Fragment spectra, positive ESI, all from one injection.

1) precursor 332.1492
105.033:226[C7H5O+ benzoyl] 149.060:999[C9H9O2+ from *CCOC(=O)c1ccccc1] 150.063:133
ID: Diethylene glycol dibenzoate, O=C(OCCOCCOC(=O)c1ccccc1)c1ccccc1; C18H18O5, [M+NH4]+. No standard was run. Class: Benzene and substituted derivatives. Elutes at 5.6 min.
Candidates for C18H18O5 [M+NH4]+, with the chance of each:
Diethylene glycol dibenzoate, O=C(OCCOCCOC(=O)c1ccccc1)c1ccccc1 (97%)
not listed (3%)

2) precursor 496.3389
104.108:90[C5H14NO+] 124.998:63 184.073:999[C5H15NO4P+] 185.077:108 258.110:36 259.110:39 313.272:64[C19H37O3+ (C5H14NO4P lost)] 496.336:122[C24H51NO7P+ precursor]
ID: lysophosphatidylcholine; LPC 16:0; C24H50NO7P; [M+H]+. Elutes at 6.0 min.

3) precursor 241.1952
115.053:39 128.060:56 129.069:243[C10H9+ (C8H16 lost)] 131.087:38 141.069:49[C11H9+ (C7H16 lost)] 142.079:113[C11H10+•] 143.083:90 157.101:999[C12H13+ (C6H12 lost)] 158.110:104[C12H14+•] 169.076:54 185.137:125 186.124:50 200.164:31 213.166:32 241.195:392[C18H25+ precursor]
ID: The ion is C18H25+. Elutes at 6.7 min.

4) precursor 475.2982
95.073:135 173.083:130 233.197:55 237.116:186 241.156:173[C10H26O4P+] 242.112:97 251.046:999[C12H12O4P+] 300.154:108 307.111:829[C16H20O4P+ (C12H24 lost)] 308.118:120[C16H21O4P+•] 309.091:138 321.267:80 325.217:80 333.256:108 357.134:97 363.171:548[C20H28O4P+ (C8H16 lost)] 364.164:236 365.179:112 410.444:85 416.294:103
ID: Likely formula C28H43O4P ([M+H]+, ion C28H44O4P+). Class: Organic phosphoric acids and derivatives. Elutes at 7.2 min.
Candidates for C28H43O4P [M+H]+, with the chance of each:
bis(2,4-ditert-butylphenyl) hydrogen phosphate, CC(C)(C)c1ccc(OP(=O)(O)Oc2ccc(C(C)(C)C)cc2C(C)(C)C)c(C(C)(C)C)c1 (38%)
bis(4-tert-butylphenyl) 2-ethylhexyl phosphate, CCCCC(CC)COP(=O)(Oc1ccc(C(C)(C)C)cc1)Oc1ccc(C(C)(C)C)cc1 (10%)
CC(C)(C)CC(C)(C)c1ccc(OP(=O)(O)Oc2ccc(C(C)(C)CC(C)(C)C)cc2)cc1 (5%)
not listed (47%)

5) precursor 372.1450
105.071:33 121.064:118[C8H9O+] 121.097:33 149.097:159[C10H13O+] 150.100:37 166.984:132 167.992:114 205.160:41[C14H21O+ (C7H5NS2 lost)] 260.022:515[C13H10NOS2+ (C8H16 lost)] 261.017:34 316.082:999[C17H18NOS2+ (C4H8 lost)] 317.084:127 318.077:44 372.147:412[C21H26NOS2+ precursor]
ID: Likely formula C21H25NOS2 ([M+H]+, ion C21H26NOS2+). Class: Benzothiazoles. Elutes at 7.8 min.
Candidates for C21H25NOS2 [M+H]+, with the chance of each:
CC(C)(C)c1cc(Sc2nc3ccccc3s2)cc(C(C)(C)C)c1O (in silico) (10%)
CC(C)(C)c1cc(Sc2nc3ccccc3s2)c(O)c(C(C)(C)C)c1 (in silico) (6%)
not listed (84%)

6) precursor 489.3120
147.113:57 161.918:39 190.843:50 195.162:46 209.116:33 265.065:573 266.036:46 266.069:50 266.902:31 321.125:625[C17H22O4P+ (C12H24 lost)] 322.122:142 377.187:999[C21H30O4P+ (C8H16 lost)] 378.161:61 378.192:198 379.199:80 433.243:86 434.255:54
ID: Likely formula C29H45O4P ([M+H]+, ion C29H46O4P+). Class: Organic phosphoric acids and derivatives. Elutes at 8.6 min.
Candidates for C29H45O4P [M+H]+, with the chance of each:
bis(2,4-ditert-butylphenyl) methyl phosphate, COP(=O)(Oc1ccc(C(C)(C)C)cc1C(C)(C)C)Oc1ccc(C(C)(C)C)cc1C(C)(C)C (30%)
Cc1cc(C(C)(C)C)c(OP(=O)(O)Oc2ccc(C(C)(C)C)cc2C(C)(C)C)c(C(C)(C)C)c1 (in silico) (8%)
not listed (62%)

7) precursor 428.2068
105.067:37 109.065:64[C7H9O+] 121.062:51 131.086:40[C10H11+] 133.105:44[C7H17S+] 135.079:44 135.117:64[C10H15+] 149.096:385[C10H13O+] 150.095:43[C6H16NOS+] 153.128:71[C10H17O+] 163.110:112 167.989:195 191.143:951[C13H19O+] 192.146:114 205.158:78[C14H21O+] 260.019:449[C13H10NOS2+ (C12H24 lost)] 260.179:45 261.026:43 262.004:42 262.026:64 316.085:809[C17H18NOS2+ (C8H16 lost)] 318.078:42 329.312:44 367.230:39 372.152:427 373.148:78 374.144:48 428.210:999[C25H34NOS2+ precursor]
ID: Likely formula C25H33NOS2 ([M+H]+, ion C25H34NOS2+). Class: Benzothiazoles. Elutes at 8.6 min.

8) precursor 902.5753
123.117:47[C9H15+] 188.091:106[C8H14NO4+] 206.101:88 219.175:59[C15H23O+] 220.036:39 286.058:42[C11H12NO8+] 305.977:43 599.503:999[C39H67O4+] 600.506:413 601.509:101 899.601:53 900.611:31
ID: Likely formula C47H84NO13P ([M+H]+, ion C47H85NO13P+). Class: Glycerophospholipids. Elutes at 8.8 min.
Candidates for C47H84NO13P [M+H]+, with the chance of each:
CCCCCC=CCC=CCCCCCCCC(=O)OCC(COP(=O)(O)OCCNCC1(O)OCC(O)C(O)C1O)OC(=O)CCCCCCCC=CCC=CCCCCC (in silico) (22%)
not listed (78%)

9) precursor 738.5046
109.102:179[C8H13+] 147.118:143[C11H15+] 149.132:170[C11H17+] 164.007:644 166.014:152 185.091:175 225.065:170 249.191:139 336.135:143[C17H23NO4P+] 337.274:139[C21H37O3+] 382.278:201 389.319:150 394.263:170 399.171:179[C23H28O4P+] 425.342:230 469.369:152 475.377:139[C30H51O4+] 511.164:220 532.340:166[C27H51NO7P+] 571.457:150 576.498:197[C36H66NO4+ (C5H7O4P lost)] 597.489:999[C39H65O4+ (C2H8NO4P lost)] 598.495:586[C35H69NO4P+ (C6H4O4 lost)] 599.500:520 721.440:179 735.522:156 736.507:366 738.505:388[C41H73NO8P+ precursor]
ID: Fragments are those of a phosphatidylethanolamine. Mass fits PE 36:5, C41H72NO8P, as [M+H]+. Sum composition; the individual chains are not resolved. Elutes at 8.9 min.

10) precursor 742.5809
97.101:45[C7H13+] 147.119:34 247.241:70[C18H31+] 259.243:139[C19H31+] 262.253:47[C18H32N+] 263.251:45 264.263:38 268.256:34 276.267:999[C19H34N+] 277.270:254 286.275:187[C17H36NO2+] 287.278:51 290.294:82 294.279:102[C19H36NO+] 324.287:45 352.318:33 364.325:36 382.331:132[C23H44NO3+] 383.334:38 544.505:214 545.506:79 546.521:109[C36H68NO2+ (C6H12O7 lost)] 562.520:71[C36H68NO3+ (C6H12O6 lost)] 599.493:30 724.566:53
ID: [M+H]+ of HexCer 36:2;O3, C42H79NO9. Elutes at 9.1 min.

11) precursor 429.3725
125.061:83[C7H9O2+] 135.110:89 145.104:90 147.125:130 149.095:169 151.079:75 159.084:120 163.119:222 165.091:999[C10H13O2+] 166.102:141 175.064:82 177.092:220[C11H13O2+] 179.101:66 187.111:84[C13H15O+] 191.108:129[C12H15O2+] 192.109:76 205.122:288[C13H17O2+] 217.122:70[C14H17O2+] 219.140:78[C14H19O2+] 219.171:67 233.151:155 235.216:98 258.235:127[C19H30+•] 312.292:66 326.136:109 345.288:88 383.358:77 429.367:95
ID: The ion is C29H49O2+. Elutes at 9.1 min.

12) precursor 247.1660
107.060:212[C6H7N2+ (C6H12N4 lost)] 109.077:83[C6H9N2+ (C6H10N4 lost)] 121.077:50[C7H9N2+ (C5H10N4 lost)] 124.087:999[C6H10N3+ (C6H9N3 lost)] 125.082:107[C5H9N4+ (C7H10N2 lost)] 132.096:47 138.104:75[C7H12N3+ (C5H7N3 lost)] 148.087:300[C8H10N3+ (C4H9N3 lost)] 149.088:71 174.156:65 175.117:69 177.142:57 187.118:67 188.097:70 206.093:74 216.178:47 228.134:44 230.134:61 245.209:140
ID: The ion is C12H19N6+. Elutes at 12.3 min.

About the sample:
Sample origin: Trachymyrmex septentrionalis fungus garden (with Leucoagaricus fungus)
Acquired on: maXis
Material: fungus garden
Method: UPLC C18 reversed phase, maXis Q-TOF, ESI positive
Setting: Georgia (colony collection site)
Latitude and longitude as deposited: 33.08 N, 81.77 W
Health: healthy
Extract: dichloromethane-methanol 2:1
Project: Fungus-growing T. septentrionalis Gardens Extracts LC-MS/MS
Tags: Trachymyrmex septentrionalis
